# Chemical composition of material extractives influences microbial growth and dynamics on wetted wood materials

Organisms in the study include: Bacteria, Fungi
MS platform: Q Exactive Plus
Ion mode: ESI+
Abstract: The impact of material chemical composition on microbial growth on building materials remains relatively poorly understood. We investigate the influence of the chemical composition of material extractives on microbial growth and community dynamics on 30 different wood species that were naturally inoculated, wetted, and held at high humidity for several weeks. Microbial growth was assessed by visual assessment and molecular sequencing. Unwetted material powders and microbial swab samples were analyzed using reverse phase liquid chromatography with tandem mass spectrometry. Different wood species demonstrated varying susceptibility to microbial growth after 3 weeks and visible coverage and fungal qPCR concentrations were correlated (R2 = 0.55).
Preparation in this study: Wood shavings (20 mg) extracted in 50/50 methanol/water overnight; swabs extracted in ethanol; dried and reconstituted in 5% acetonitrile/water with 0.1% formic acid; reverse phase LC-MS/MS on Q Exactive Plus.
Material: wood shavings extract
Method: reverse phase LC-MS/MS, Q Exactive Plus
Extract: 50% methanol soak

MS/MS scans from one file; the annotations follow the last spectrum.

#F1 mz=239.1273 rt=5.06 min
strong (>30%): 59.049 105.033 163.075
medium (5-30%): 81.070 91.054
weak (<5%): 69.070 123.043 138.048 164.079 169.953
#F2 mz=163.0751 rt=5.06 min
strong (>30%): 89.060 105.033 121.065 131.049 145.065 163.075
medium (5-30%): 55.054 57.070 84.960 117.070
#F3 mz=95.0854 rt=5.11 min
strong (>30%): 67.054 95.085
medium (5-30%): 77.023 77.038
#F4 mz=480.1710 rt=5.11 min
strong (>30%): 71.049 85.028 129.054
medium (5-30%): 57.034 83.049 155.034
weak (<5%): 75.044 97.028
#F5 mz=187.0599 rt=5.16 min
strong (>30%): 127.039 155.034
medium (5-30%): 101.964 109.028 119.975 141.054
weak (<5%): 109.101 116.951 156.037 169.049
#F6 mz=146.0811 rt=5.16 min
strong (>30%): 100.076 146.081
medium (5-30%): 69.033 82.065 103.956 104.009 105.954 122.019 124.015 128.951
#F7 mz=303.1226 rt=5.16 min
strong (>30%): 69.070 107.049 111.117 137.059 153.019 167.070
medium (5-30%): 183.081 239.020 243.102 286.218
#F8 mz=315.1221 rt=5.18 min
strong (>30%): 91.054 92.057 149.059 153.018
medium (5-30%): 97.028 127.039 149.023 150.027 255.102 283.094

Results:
F1 (239.1273): Likely formula C13H18O4 ([M+H]+, ion C13H19O4+).
Annotated peaks: 59.049 = C3H7O+; 69.070 = C5H9+; 81.070 = C6H9+; 91.054 = C7H7+; 105.033 = C7H5O+; 123.043 = C7H7O2+; 163.075 = C10H11O2+
Chance of each structure for C13H18O4 [M+H]+: 2-[2-(2-methoxyethoxy)ethoxy]-1-phenylethanone, COCCOCCOCC(=O)c1ccccc1 14%; 1-(2-hydroxypropoxy)propan-2-yl benzoate, CC(O)COCC(C)OC(=O)c1ccccc1 9%; none of these 77%
F2 (163.0751): The ion is C10H11O2+. Possibly formed in the source.
Annotated peaks: 55.054 = C4H7+; 105.033 = C7H5O+; 117.070 = C9H9+; 121.065 = C8H9O+; 131.049 = C9H7O+; 145.065 = C10H9O+; 163.075 = C10H11O2+ (precursor)
F3 (95.0854): The ion is C7H11+.
Annotated peaks: 67.054 = C5H7+; 95.085 = C7H11+ (precursor)
F4 (480.1710): Likely formula C19H26O13 ([M+NH4]+, ion C19H30NO13+).
Annotated peaks: 57.034 = C3H5O+; 71.049 = C4H7O+; 83.049 = C5H7O+; 85.028 = C4H5O2+; 129.054 = C6H9O3+; 155.034 = C7H7O4+
F5 (187.0599): Likely formula C8H10O5 ([M+H]+, ion C8H11O5+).
Annotated peaks: 109.028 = C6H5O2+; 127.039 = C6H7O3+; 141.054 = C7H9O3+; 155.034 = C7H7O4+; 169.049 = C8H9O4+
Chance of each structure for C8H10O5 [M+H]+: 5,6-dimethoxybenzene-1,2,4-triol, COc1c(O)cc(O)c(O)c1OC 8%; 3,6-dimethoxybenzene-1,2,4-triol, COc1cc(O)c(OC)c(O)c1O (in silico) 7%; 2,4-dimethoxybenzene-1,3,5-triol, COc1c(O)cc(O)c(OC)c1O 4%; 4R-Talactone B, COC(=O)CC1=C(O)C(=O)OC1C 4%; none of these 77%
F6 (146.0811): Likely formula C6H11NO3 ([M+H]+, ion C6H12NO3+). Class: Carboxylic acids and derivatives.
Annotated peaks: 69.033 = C4H5O+; 82.065 = C5H8N+; 100.076 = C5H10NO+; 146.081 = C6H12NO3+ (precursor)
Chance of each structure for C6H11NO3 [M+H]+: CN1CC(O)CC1C(=O)O 4%; O=C(O)C1CCC(O)CN1 4%; O=C(O)C1CC(O)CCN1 3%; none of these 89%
F7 (303.1226): Likely formula C17H18O5 ([M+H]+, ion C17H19O5+).
Annotated peaks: 69.070 = C5H9+; 107.049 = C7H7O+; 137.059 = C8H9O2+; 153.019 = C7H5O4+; 167.070 = C9H11O3+; 183.081 = C13H11O+; 243.102 = C15H15O3+
F8 (315.1221): Likely formula C18H18O5 ([M+H]+, ion C18H19O5+).
Annotated peaks: 91.054 = C7H7+; 97.028 = C5H5O2+; 127.039 = C6H7O3+; 149.023 = C8H5O3+; 149.059 = C9H9O2+; 153.018 = C7H5O4+; 255.102 = C16H15O3+
